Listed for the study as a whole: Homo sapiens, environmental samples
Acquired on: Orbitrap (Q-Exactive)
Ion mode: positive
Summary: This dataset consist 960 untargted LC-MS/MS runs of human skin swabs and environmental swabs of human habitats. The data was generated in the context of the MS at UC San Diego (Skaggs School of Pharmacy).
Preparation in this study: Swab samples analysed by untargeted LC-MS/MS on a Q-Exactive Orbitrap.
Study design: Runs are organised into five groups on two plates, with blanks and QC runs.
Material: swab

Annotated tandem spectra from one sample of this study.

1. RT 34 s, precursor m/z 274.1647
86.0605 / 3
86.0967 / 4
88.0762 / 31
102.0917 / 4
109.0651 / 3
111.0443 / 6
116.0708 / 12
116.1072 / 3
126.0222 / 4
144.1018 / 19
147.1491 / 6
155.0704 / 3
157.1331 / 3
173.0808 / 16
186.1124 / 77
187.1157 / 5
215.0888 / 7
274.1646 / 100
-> Ion C13H24NO5+, likely [M+H]+ of C13H23NO5; structure open. Confidence 0.72.
Fragment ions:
- m/z 86.0605 C4H8NO+
- m/z 86.0967 C5H12N+
- m/z 88.0762 C4H10NO+
- m/z 102.0917 C5H12NO+
- m/z 111.0443 C6H7O2+
- m/z 116.0708 C5H10NO2+
- m/z 144.1018 C7H14NO2+
- m/z 155.0704 C8H11O3+
- m/z 173.0808 C8H13O4+
- m/z 186.1124 C9H16NO3+ (C4H8O2 lost)
- m/z 274.1646 C13H24NO5+ (precursor)

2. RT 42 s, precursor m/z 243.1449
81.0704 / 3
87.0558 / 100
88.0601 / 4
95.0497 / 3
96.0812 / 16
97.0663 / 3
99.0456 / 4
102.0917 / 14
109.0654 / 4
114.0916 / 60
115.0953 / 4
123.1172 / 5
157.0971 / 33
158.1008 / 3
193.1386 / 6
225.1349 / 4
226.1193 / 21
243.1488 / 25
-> Ion formula probably C10H19N4O3+. Confidence 0.63.
Fragment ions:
- m/z 87.0558 C3H7N2O+
- m/z 96.0812 C6H10N+
- m/z 102.0917 C5H12NO+
- m/z 114.0916 C6H12NO+
- m/z 157.0971 C7H13N2O2+ (C3H6N2O lost)
- m/z 225.1349 C10H17N4O2+ (H2O lost)
- m/z 226.1193 C10H16N3O3+ (NH3 lost)

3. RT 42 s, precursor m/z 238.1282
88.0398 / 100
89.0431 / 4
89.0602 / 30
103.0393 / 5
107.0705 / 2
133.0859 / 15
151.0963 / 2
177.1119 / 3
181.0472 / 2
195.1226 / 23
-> Ion formula C9H20NO6+; adduct and structure open. Likely class: Carboxylic acids and derivatives. Confidence 1.00.
Fragment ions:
- m/z 88.0398 C3H6NO2+
- m/z 89.0602 C4H9O2+
- m/z 103.0393 C4H7O3+
- m/z 195.1226 C8H19O5+ (HNCO lost)

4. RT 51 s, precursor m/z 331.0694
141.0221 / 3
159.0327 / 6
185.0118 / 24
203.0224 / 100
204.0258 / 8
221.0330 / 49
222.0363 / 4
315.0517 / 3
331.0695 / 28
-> No annotation.

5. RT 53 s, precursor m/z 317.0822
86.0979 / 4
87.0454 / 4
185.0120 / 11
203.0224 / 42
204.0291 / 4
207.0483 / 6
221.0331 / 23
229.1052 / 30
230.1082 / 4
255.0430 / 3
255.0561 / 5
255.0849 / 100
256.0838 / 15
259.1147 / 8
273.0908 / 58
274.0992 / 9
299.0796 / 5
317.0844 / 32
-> Unassigned.

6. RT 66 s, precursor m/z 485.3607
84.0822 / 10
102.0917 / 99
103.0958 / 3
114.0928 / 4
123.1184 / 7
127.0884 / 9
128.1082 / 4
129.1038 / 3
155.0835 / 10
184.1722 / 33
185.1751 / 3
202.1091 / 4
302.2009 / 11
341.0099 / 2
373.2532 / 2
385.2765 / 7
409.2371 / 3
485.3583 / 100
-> Unassigned.

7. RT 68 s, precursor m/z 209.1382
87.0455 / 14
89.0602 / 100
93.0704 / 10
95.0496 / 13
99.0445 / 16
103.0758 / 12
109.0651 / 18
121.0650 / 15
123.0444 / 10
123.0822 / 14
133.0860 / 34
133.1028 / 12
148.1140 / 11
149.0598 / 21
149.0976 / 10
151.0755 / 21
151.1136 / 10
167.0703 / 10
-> Ion C9H21O5+, likely [M+H]+ of C9H20O5; structure open. Confidence 0.91.
Chance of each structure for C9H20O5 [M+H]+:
- COCCOCCOCCOCCO, p=28%
- 3-[2-[2-(2-hydroxyethoxy)ethoxy]ethoxy]propan-1-ol, OCCCOCCOCCOCCO (in silico), p=4%
- other, p=68%
Fragment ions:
- m/z 89.0602 C4H9O2+
- m/z 93.0704 C7H9+
- m/z 95.0496 C6H7O+
- m/z 99.0445 C5H7O2+
- m/z 103.0758 C5H11O2+
- m/z 109.0651 C7H9O+
- m/z 121.0650 C8H9O+ (CH12O4 lost)

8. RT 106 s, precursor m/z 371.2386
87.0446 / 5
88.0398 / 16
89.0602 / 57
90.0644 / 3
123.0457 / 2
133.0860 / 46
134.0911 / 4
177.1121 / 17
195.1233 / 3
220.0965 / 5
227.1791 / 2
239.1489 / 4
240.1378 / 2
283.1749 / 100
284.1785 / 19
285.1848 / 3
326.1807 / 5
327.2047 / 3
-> Ion C15H35N2O8+, likely [M+NH4]+ of C15H31NO8; structure open. Confidence 0.90.
Chance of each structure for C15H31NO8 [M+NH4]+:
- CC(N)C(=O)OCCOCCOCCOCCOCCOCCO (in silico), p=7%
- CCNC(=O)OCCOCCOCCOCCOCCOCCO (in silico), p=6%
- other, p=87%
Fragment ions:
- m/z 87.0446 C4H7O2+
- m/z 88.0398 C3H6NO2+
- m/z 89.0602 C4H9O2+
- m/z 283.1749 C12H27O7+ (C3H8N2O lost)
- m/z 326.1807 C13H28NO8+ (C2H7N lost)

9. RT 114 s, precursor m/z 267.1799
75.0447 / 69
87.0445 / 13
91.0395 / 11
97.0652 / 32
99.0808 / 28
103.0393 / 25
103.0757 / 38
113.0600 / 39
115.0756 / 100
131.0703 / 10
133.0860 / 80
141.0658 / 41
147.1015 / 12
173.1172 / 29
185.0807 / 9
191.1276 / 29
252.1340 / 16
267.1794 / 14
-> Ion formula probably C12H27O6+. Confidence 0.65.
Fragment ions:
- m/z 75.0447 C3H7O2+
- m/z 87.0445 C4H7O2+
- m/z 91.0395 C3H7O3+
- m/z 97.0652 C6H9O+
- m/z 99.0808 C6H11O+
- m/z 103.0393 C4H7O3+
- m/z 103.0757 C5H11O2+
- m/z 113.0600 C6H9O2+
- m/z 115.0756 C6H11O2+
- m/z 131.0703 C6H11O3+
- m/z 147.1015 C7H15O3+
- m/z 173.1172 C9H17O3+ (C3H10O3 lost)
- m/z 191.1276 C9H19O4+ (C3H8O2 lost)
- m/z 267.1794 C12H27O6+ (precursor)

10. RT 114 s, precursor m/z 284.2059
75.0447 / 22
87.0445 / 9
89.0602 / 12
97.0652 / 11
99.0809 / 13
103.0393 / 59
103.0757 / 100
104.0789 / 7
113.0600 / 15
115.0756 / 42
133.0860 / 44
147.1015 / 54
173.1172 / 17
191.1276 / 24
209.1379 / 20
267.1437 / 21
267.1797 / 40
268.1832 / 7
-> Ion C12H30NO6+, likely [M+NH4]+ of C12H26O6; structure open. Confidence 0.94.
Fragment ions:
- m/z 75.0447 C3H7O2+
- m/z 87.0445 C4H7O2+
- m/z 89.0602 C4H9O2+
- m/z 97.0652 C6H9O+
- m/z 99.0809 C6H11O+
- m/z 103.0393 C4H7O3+
- m/z 103.0757 C5H11O2+
- m/z 113.0600 C6H9O2+
- m/z 115.0756 C6H11O2+
- m/z 147.1015 C7H15O3+
- m/z 173.1172 C9H17O3+
- m/z 191.1276 C9H19O4+ (C3H11NO2 lost)
- m/z 209.1379 C9H21O5+ (C3H9NO lost)
- m/z 267.1797 C12H27O6+ (NH3 lost)

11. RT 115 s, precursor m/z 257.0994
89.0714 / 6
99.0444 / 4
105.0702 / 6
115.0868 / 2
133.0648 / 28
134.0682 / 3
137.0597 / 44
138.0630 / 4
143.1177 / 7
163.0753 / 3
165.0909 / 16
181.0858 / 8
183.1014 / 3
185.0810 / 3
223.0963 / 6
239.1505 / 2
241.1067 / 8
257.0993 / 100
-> Ion C10H18NaO6+, likely [M+Na]+ of C10H18O6; structure open. This ion alone may not settle the call. Confidence 0.93.
Fragment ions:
- m/z 99.0444 C5H7O2+
- m/z 105.0702 C8H9+
- m/z 133.0648 C9H9O+
- m/z 137.0597 C8H9O2+
- m/z 163.0753 C10H11O2+ (H7NaO4 lost)
- m/z 165.0909 C10H13O2+ (H5NaO4 lost)
- m/z 181.0858 C10H13O3+ (H5NaO3 lost)
- m/z 183.1014 C10H15O3+ (H3NaO3 lost)
- m/z 185.0810 C9H13O4+ (CH5NaO2 lost)
- m/z 257.0993 C10H18NaO6+ (precursor)

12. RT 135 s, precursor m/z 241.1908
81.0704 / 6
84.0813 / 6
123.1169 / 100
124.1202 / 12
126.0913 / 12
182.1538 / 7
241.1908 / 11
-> Ion formula C13H25N2O2+; adduct and structure open. Confidence 0.94.
Fragment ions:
- m/z 81.0704 C6H9+
- m/z 84.0813 C5H10N+
- m/z 123.1169 C9H15+
- m/z 126.0913 C7H12NO+
- m/z 182.1538 C11H20NO+ (C2H5NO lost)
- m/z 241.1908 C13H25N2O2+ (precursor)

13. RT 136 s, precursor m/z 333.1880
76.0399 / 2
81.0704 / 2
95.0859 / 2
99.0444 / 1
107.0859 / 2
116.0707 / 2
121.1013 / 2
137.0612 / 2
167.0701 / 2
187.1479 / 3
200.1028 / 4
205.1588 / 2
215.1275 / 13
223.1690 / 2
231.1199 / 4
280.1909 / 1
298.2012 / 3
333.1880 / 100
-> Ion C14H30NaO7+, likely [M+Na]+ of C14H30O7; structure open. This ion alone may not settle the call. Confidence 0.92.
Fragment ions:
- m/z 81.0704 C6H9+
- m/z 95.0859 C7H11+
- m/z 99.0444 C5H7O2+
- m/z 107.0859 C8H11+
- m/z 121.1013 C9H13+
- m/z 167.0701 C9H11O3+
- m/z 215.1275 C11H19O4+
- m/z 231.1199 C9H20NaO5+
- m/z 333.1880 C14H30NaO7+ (precursor)

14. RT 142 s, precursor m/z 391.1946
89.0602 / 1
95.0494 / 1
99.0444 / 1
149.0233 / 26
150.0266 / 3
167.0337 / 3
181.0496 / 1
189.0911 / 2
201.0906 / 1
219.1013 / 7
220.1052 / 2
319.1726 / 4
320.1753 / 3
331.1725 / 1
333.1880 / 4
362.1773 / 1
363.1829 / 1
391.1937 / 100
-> No annotation.

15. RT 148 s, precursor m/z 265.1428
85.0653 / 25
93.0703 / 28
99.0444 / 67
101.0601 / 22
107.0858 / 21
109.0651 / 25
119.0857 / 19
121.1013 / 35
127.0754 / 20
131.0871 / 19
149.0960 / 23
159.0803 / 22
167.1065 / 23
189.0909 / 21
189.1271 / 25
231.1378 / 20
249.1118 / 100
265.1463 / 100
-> Unassigned.

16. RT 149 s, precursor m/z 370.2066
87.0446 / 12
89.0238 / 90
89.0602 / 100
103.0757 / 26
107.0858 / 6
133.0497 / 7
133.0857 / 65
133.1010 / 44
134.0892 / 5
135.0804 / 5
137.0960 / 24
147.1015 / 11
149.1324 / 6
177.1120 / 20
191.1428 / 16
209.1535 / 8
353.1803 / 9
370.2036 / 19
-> Best formula C15H28O9 as [M+NH4]+; not identified further.
Fragment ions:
- m/z 87.0446 C4H7O2+
- m/z 89.0238 C3H5O3+
- m/z 89.0602 C4H9O2+
- m/z 103.0757 C5H11O2+
- m/z 107.0858 C8H11+
- m/z 133.0497 C5H9O4+
- m/z 135.0804 C9H11O+
- m/z 137.0960 C9H13O+
- m/z 147.1015 C7H15O3+
- m/z 149.1324 C11H17+
- m/z 191.1428 C13H19O+
- m/z 209.1535 C13H21O2+
- m/z 353.1803 C15H29O9+ (NH3 lost)
- m/z 370.2036 C15H32NO9+ (precursor)

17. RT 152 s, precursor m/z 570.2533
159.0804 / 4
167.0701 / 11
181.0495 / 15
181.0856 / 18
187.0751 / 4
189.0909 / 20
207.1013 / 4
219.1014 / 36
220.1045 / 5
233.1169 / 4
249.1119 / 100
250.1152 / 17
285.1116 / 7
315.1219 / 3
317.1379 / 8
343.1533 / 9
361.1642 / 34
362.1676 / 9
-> Ion C27H40NO12+, likely [M+NH4]+ of C27H36O12; structure open. Confidence 0.99.
Fragment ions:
- m/z 167.0701 C9H11O3+
- m/z 181.0495 C9H9O4+
- m/z 181.0856 C10H13O3+
- m/z 189.0909 C12H13O2+
- m/z 207.1013 C12H15O3+
- m/z 219.1014 C13H15O3+
- m/z 249.1119 C14H17O4+
- m/z 317.1379 C18H21O5+
- m/z 361.1642 C20H25O6+

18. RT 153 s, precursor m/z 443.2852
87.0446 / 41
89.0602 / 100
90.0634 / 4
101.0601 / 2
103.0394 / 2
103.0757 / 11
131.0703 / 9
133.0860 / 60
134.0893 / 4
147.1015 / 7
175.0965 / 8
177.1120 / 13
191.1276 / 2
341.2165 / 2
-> Ion C20H43O10+, likely [M+H]+ of C20H42O10; structure open. Likely class: Organooxygen compounds. Confidence 0.93.
Fragment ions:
- m/z 87.0446 C4H7O2+
- m/z 89.0602 C4H9O2+
- m/z 103.0757 C5H11O2+
- m/z 131.0703 C6H11O3+
- m/z 147.1015 C7H15O3+
- m/z 175.0965 C8H15O4+

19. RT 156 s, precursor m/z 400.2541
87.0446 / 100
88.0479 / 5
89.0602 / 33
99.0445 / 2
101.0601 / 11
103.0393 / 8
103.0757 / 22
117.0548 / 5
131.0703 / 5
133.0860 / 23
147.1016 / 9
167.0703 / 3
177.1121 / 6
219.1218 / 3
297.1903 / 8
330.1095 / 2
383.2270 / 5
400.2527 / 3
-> Ion C17H38NO9+, likely [M+NH4]+ of C17H34O9; structure open. Confidence 0.94.
Chance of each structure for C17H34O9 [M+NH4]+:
- COCCOCCOCCOCCOCCOCCOCCC(=O)OC, p=16%
- CCOC(=O)CCOCCOCCOCCOCCOCCOCCO, p=12%
- other, p=72%
Fragment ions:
- m/z 87.0446 C4H7O2+
- m/z 89.0602 C4H9O2+
- m/z 101.0601 C5H9O2+
- m/z 103.0393 C4H7O3+
- m/z 103.0757 C5H11O2+
- m/z 117.0548 C5H9O3+
- m/z 131.0703 C6H11O3+
- m/z 147.1016 C7H15O3+
- m/z 297.1903 C13H29O7+
- m/z 400.2527 C17H38NO9+ (precursor)

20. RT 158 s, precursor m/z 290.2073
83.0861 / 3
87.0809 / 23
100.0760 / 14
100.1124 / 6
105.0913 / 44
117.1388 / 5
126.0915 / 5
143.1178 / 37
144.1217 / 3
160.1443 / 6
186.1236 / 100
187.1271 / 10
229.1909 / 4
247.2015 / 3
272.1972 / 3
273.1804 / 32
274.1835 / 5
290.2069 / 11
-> Ion C13H28N3O4+, likely [M+H]+ of C13H27N3O4; structure open. Confidence 0.72.
Fragment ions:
- m/z 87.0809 C5H11O+
- m/z 100.0760 C5H10NO+
- m/z 100.1124 C6H14N+
- m/z 105.0913 C5H13O2+
- m/z 117.1388 C6H17N2+
- m/z 126.0915 C7H12NO+
- m/z 143.1178 C7H15N2O+
- m/z 160.1443 C7H18N3O+
- m/z 186.1236 C8H16N3O2+
- m/z 229.1909 C12H25N2O2+ (CH3NO2 lost)
- m/z 273.1804 C13H25N2O4+ (NH3 lost)
- m/z 290.2069 C13H28N3O4+ (precursor)
